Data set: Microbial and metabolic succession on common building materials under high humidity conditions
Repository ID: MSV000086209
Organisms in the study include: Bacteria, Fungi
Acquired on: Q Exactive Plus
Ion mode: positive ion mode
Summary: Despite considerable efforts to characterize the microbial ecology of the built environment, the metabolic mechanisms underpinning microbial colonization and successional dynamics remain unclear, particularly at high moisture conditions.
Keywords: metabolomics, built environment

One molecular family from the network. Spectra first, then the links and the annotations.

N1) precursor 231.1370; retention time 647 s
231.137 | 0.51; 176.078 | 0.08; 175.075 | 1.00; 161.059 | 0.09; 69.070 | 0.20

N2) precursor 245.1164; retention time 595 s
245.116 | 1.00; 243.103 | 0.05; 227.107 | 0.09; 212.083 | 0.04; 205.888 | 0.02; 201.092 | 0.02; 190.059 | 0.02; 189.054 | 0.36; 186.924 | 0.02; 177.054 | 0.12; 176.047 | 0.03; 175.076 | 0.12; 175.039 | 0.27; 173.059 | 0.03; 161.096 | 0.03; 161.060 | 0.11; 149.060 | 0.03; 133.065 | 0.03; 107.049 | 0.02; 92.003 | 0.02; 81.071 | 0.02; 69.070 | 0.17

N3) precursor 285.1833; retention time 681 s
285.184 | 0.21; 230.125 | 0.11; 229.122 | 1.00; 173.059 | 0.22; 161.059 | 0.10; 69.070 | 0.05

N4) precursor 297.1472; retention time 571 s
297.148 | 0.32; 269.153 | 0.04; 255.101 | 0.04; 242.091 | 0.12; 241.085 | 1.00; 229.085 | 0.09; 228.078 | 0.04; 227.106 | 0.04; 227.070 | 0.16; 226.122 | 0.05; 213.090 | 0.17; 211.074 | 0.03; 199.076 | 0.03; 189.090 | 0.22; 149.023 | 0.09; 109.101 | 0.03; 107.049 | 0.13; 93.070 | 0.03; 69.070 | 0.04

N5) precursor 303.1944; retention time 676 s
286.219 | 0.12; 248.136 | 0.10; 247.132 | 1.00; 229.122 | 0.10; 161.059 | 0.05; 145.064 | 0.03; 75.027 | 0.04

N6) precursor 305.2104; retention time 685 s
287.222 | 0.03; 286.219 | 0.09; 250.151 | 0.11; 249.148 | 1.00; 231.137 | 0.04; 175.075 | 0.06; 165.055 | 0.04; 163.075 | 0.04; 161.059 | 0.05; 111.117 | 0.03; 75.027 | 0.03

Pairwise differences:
N6 - N5: 2.016 (+H2)
N6 - N1: 74.073 (+C4H10O)
N6 - N3: 20.027 (+H4O)
N4 - N1: 66.010 (+C4H2O)
N2 - N1: 13.979 (+O -H2)

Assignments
N6: Tentative: Flavoglaucin (C19H28O3, [M+H]+), CCCCCCCc1c(O)cc(CC=C(C)C)c(O)c1C=O, or a close isomer. The spectrum does not separate it from CCCC=CCCc1c(O)cc(CCC(C)C)c(O)c1C=O. (Prenol lipids)
N5: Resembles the [M+H]+ spectrum of a known compound (CCCC=CC=Cc1c(O)cc(C=CC(C)C)c(O)c1C=O, m/z 301.1798); the precursor differs by +H2. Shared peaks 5, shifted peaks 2. So [M+H]+ of C19H26O3. The link is tentative.
N1: Likely formula C15H18O2 ([M+H]+, ion C15H19O2+).
N3: Ion formula C19H25O2+; adduct and structure open. May be an in-source fragment.
N4: Ion formula C19H21O3+; adduct and structure open.
N2: Ion formula C15H17O3+; adduct and structure open.
